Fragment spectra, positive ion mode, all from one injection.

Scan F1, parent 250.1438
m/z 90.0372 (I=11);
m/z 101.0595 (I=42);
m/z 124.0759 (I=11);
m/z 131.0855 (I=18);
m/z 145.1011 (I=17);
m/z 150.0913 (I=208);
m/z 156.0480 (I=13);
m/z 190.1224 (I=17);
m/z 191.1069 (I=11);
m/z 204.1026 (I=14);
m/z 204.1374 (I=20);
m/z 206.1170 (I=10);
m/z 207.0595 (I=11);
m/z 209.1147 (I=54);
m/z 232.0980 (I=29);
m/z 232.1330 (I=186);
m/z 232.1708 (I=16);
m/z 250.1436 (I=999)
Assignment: Composition C14H20NO3+; not identified further. Confidence 0.99. It comes off at 4.0 min.

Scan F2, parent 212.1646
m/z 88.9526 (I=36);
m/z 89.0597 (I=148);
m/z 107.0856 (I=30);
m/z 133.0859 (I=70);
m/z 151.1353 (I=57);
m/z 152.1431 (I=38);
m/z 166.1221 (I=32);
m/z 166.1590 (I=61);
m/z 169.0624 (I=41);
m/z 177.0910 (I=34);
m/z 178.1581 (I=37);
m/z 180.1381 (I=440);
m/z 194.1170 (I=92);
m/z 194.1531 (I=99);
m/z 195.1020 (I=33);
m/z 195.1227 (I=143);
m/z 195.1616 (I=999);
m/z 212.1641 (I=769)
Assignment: Assigned ions: 194.1531 C12H20NO+, 180.1381 C11H18NO+, 166.1590 C11H20N+. C12H22NO2+; most likely C12H21NO2 as [M+H]+. No structure assigned. Confidence 0.91. It comes off at 4.0 min.
Possible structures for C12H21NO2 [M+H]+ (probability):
0.11 CC1OC2CCCCC23CCC[N+]1([O-])C3
0.89 other

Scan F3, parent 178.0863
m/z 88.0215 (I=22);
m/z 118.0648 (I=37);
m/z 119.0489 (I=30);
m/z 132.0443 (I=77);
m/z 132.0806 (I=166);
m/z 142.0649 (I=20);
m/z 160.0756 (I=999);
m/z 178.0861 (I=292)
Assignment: Fragment formulas: 160.0756 C10H10NO+, 132.0806 C9H10N+, 132.0443 C8H6NO+. C10H12NO2+; most likely C10H11NO2 as [M+H]+. No structure assigned. Confidence 0.90. It comes off at 4.0 min.
Possible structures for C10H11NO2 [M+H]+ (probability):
0.09 3-(2-hydroxyethyl)-1,3-dihydroindol-2-one, O=C1Nc2ccccc2C1CCO
0.08 3-hydroxy-1,3,4,5-tetrahydro-1-benzazepin-2-one, O=C1Nc2ccccc2CCC1O
0.04 3a-Hydroxyfuroindoline, OC12CCOC1Nc1ccccc12
0.03 CC1c2ccccc2NC(=O)C1O (in silico)
0.76 other

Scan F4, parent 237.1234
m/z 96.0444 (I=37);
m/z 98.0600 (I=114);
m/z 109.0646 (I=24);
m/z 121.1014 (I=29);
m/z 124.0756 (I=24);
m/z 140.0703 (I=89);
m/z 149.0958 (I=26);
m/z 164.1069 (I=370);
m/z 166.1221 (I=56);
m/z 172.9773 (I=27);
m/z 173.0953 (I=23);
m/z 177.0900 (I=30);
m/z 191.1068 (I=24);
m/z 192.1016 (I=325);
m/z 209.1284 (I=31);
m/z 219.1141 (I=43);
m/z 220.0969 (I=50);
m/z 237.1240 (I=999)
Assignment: Fragments: 192.1016 C11H14NO2+, 164.1069 C10H14NO+, 140.0703 C7H10NO2+, 98.0600 C5H8NO+. Composition C12H17N2O3+; not identified further. Confidence 1.00. It comes off at 4.0 min.

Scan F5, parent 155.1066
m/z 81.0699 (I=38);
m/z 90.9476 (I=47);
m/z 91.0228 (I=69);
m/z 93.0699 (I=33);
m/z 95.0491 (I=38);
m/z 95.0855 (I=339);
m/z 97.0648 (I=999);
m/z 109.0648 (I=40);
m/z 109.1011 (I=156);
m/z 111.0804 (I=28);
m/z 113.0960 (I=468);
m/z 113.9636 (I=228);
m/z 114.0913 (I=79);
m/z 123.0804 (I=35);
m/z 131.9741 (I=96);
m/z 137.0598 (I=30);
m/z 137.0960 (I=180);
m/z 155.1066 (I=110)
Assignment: Fragments: 137.0960 C9H13O+, 113.0960 C7H13O+, 109.1011 C8H13+, 109.0648 C7H9O+, 97.0648 C6H9O+, 95.0855 C7H11+. Composition C9H15O2+; not identified further. Possibly formed in the source. Confidence 1.00. It comes off at 4.0 min.

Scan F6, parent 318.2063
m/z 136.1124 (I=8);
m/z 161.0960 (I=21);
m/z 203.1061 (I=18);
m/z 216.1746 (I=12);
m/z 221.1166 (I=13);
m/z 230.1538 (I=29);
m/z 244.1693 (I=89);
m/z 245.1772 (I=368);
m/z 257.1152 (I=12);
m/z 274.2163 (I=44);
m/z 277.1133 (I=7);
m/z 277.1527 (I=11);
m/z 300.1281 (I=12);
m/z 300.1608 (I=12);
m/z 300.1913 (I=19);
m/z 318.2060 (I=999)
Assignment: Fragment formulas: 274.2163 C18H28NO+, 244.1693 C16H22NO+, 230.1538 C15H20NO+, 161.0960 C11H13O+. Composition C19H28NO3+; not identified further. Confidence 1.00. It comes off at 4.1 min.

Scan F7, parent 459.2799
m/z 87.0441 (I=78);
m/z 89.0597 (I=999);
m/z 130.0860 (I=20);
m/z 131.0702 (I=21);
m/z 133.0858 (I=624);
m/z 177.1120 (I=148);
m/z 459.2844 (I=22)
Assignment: Assigned ions: 177.1120 C8H17O4+, 133.0858 C6H13O3+, 89.0597 C4H9O2+. Composition C20H43O11+; not identified further. Likely class: Organooxygen compounds. Confidence 0.99. It comes off at 4.1 min.

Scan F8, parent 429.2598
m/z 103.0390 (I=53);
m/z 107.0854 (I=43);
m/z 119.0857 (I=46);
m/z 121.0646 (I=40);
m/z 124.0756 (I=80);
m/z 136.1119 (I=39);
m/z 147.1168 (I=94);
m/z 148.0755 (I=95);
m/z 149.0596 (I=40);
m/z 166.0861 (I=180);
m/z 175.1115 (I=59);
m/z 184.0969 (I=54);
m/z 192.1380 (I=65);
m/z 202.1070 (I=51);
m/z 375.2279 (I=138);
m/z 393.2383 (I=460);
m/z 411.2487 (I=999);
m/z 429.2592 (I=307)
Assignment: C21H37N2O7+; most likely C21H36N2O7 as [M+H]+. No structure assigned. Confidence 0.98. It comes off at 4.1 min.

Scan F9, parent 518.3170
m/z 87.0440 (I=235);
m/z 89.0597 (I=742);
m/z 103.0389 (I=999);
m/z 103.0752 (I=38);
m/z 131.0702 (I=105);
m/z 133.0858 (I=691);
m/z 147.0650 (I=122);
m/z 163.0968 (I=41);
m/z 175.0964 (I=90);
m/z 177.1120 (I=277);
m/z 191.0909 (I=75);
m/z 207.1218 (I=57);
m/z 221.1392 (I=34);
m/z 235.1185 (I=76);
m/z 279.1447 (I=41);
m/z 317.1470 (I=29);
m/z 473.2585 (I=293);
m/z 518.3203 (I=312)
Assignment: Fragments: 133.0858 C6H13O3+, 103.0389 C4H7O3+, 89.0597 C4H9O2+. C22H48NO12+; most likely C22H44O12 as [M+NH4]+. No structure assigned. Likely class: Carboxylic acids and derivatives. Confidence 0.94. It comes off at 4.2 min.
Possible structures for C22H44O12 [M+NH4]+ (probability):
0.20 CCOC(=O)COCCOCCOCCOCCOCCOCCOCCOCCOCCO (in silico)
0.03 COC(=O)CCOCCOCCOCCOCCOCCOCCOCCOCCOCCO
0.77 other

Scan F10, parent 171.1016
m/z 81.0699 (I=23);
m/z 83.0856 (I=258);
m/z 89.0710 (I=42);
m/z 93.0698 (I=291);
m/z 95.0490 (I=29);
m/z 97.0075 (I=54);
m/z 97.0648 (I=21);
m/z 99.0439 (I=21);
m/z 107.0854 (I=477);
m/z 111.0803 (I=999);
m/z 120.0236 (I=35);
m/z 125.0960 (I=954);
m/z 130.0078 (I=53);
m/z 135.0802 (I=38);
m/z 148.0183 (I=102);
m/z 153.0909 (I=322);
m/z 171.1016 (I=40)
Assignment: Main product ions: 153.0909 C9H13O2+, 125.0960 C8H13O+, 111.0803 C7H11O+, 107.0854 C8H11+, 93.0698 C7H9+, 83.0856 C6H11+. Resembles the [M+H]+ spectrum of 3-phenyllactic acid (O=C(O)C(O)Cc1ccccc1, m/z 167.0703); the precursor differs by +H4. Likely C9H14O3, observed as [M+H]+. Probably four more hydrogens; the site is not known. The formula is firmer than the structure. It comes off at 4.2 min.

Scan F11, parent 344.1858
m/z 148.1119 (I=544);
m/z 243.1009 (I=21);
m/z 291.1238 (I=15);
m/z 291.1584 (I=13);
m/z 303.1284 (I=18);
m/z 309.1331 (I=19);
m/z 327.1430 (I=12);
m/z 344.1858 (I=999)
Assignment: Best ion formula, uncertain: C20H26NO4+. Confidence 0.83. It comes off at 4.2 min.

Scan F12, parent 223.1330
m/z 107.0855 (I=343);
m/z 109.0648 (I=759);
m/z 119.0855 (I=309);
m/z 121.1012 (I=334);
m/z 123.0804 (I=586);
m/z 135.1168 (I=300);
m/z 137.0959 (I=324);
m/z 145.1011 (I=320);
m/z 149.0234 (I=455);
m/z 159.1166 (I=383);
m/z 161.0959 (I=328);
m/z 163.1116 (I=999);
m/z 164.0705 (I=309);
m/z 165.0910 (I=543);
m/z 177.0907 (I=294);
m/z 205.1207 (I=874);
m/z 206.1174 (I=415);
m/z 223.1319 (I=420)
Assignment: Main product ions: 165.0910 C10H13O2+, 163.1116 C11H15O+, 159.1166 C12H15+, 123.0804 C8H11O+, 109.0648 C7H9O+, 107.0855 C8H11+. Composition C13H19O3+; not identified further. Confidence 1.00. It comes off at 4.3 min.

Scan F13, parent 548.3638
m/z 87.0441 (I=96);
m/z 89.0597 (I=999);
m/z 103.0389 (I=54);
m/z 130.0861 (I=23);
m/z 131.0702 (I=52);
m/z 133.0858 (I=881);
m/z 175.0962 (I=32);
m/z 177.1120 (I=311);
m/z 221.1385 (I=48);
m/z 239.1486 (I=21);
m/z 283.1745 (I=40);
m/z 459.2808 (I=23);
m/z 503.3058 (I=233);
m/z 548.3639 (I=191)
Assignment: C24H54NO12+; most likely C24H50O12 as [M+NH4]+. No structure assigned. Confidence 0.94. It comes off at 4.3 min.
Possible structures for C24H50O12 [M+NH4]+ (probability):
0.13 CCOCCOCCOCCOCCOCCOCCOCCOCCOCCOCCOCCO (in silico)
0.87 other

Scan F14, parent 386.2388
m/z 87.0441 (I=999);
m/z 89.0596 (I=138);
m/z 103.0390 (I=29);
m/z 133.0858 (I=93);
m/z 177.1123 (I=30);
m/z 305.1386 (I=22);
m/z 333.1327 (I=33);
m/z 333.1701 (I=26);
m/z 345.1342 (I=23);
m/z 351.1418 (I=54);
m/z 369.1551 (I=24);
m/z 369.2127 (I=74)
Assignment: Main product ions: 133.0858 C6H13O3+, 89.0596 C4H9O2+, 87.0441 C4H7O2+. C16H36NO9+; most likely C16H32O9 as [M+NH4]+. No structure assigned. Confidence 0.96. It comes off at 4.3 min.
Possible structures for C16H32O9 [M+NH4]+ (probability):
0.07 CC(=O)OCCOCCOCCOCCOCCOCCOCCO (in silico)
0.03 COC(=O)CCOCCOCCOCCOCCOCCOCCO
0.90 other

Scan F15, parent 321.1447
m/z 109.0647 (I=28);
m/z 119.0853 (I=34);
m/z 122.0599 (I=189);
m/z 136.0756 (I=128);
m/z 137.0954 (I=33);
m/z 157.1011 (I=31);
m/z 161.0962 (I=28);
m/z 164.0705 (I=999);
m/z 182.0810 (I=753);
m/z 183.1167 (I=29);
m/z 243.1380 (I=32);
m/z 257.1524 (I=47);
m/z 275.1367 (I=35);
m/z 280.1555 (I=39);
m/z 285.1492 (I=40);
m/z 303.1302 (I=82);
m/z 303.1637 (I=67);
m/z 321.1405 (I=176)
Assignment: Fragment formulas: 182.0810 C9H12NO3+, 164.0705 C9H10NO2+. Composition C16H21N2O5+; not identified further. Confidence 0.97. It comes off at 4.3 min.

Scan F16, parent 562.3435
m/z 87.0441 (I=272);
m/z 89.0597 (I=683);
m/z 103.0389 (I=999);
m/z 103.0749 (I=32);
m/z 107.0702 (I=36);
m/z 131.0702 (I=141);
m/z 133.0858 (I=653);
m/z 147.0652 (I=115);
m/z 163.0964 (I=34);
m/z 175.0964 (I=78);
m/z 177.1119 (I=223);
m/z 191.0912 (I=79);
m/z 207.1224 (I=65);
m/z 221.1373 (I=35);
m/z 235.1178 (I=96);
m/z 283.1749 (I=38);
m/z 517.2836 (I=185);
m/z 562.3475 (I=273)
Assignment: Fragments: 133.0858 C6H13O3+, 103.0389 C4H7O3+, 89.0597 C4H9O2+. C24H52NO13+; most likely C24H48O13 as [M+NH4]+. No structure assigned. Likely class: Carboxylic acids and derivatives. Confidence 0.99. It comes off at 4.4 min.
Possible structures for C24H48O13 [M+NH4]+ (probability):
0.19 CCOC(=O)COCCOCCOCCOCCOCCOCCOCCOCCOCCOCCO (in silico)
0.03 COC(=O)CCOCCOCCOCCOCCOCCOCCOCCOCCOCCOCCO
0.78 other

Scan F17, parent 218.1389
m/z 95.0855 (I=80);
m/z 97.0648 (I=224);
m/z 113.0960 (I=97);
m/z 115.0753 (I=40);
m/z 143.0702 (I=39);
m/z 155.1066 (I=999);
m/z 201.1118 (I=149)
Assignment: Main product ions: 155.1066 C9H15O2+, 97.0648 C6H9O+. Composition C10H20NO4+; not identified further. Confidence 1.00. It comes off at 4.4 min.

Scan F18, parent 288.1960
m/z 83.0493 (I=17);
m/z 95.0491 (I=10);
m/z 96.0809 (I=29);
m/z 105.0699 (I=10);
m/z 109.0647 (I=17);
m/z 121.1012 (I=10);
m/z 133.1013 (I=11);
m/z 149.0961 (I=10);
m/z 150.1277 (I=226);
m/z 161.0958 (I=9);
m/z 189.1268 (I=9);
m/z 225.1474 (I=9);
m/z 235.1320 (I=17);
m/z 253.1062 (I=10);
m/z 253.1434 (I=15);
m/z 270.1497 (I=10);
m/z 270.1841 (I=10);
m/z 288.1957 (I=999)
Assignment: Fragment formulas: 150.1277 C10H16N+, 149.0961 C10H13O+, 133.1013 C10H13+, 109.0647 C7H9O+, 96.0809 C6H10N+, 83.0493 C5H7O+. Composition C18H26NO2+; not identified further. Confidence 0.98. It comes off at 4.4 min.

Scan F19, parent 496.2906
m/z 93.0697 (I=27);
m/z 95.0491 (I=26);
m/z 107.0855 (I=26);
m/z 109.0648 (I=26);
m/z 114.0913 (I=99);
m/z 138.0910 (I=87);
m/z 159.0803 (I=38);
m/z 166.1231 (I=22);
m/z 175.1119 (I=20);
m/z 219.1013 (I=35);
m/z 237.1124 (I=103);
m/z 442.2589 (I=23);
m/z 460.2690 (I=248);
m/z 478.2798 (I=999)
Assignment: Fragment formulas: 478.2798 C26H40NO7+, 460.2690 C26H38NO6+, 237.1124 C13H17O4+, 114.0913 C6H12NO+. Composition C26H42NO8+; not identified further. Confidence 1.00. It comes off at 4.5 min.

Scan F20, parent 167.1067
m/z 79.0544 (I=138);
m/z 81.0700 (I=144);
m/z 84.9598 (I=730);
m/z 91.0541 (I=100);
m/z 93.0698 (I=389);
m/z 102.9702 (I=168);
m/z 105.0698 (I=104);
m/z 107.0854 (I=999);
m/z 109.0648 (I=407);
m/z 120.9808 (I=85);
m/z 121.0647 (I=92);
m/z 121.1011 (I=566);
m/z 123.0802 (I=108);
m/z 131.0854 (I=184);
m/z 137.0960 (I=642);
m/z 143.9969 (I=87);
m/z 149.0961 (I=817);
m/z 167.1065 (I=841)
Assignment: Main product ions: 149.0961 C10H13O+, 137.0960 C9H13O+, 107.0854 C8H11+. Composition C10H15O2+; not identified further. Confidence 1.00. It comes off at 4.5 min.

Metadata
Source given for the study: environmental samples
Instrument: Q Exactive
Preparation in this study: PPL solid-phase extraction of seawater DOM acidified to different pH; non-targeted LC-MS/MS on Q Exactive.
Sample metadata: material: seawater dissolved organic matter; setting: coastal pier, seawater; extract: PPL solid-phase extraction at pH 6; treatment: sample pH 6 before extraction
Title: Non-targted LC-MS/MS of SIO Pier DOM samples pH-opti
Keywords: DOM, non-targted metabolomics, San Diego, Ocean
Repository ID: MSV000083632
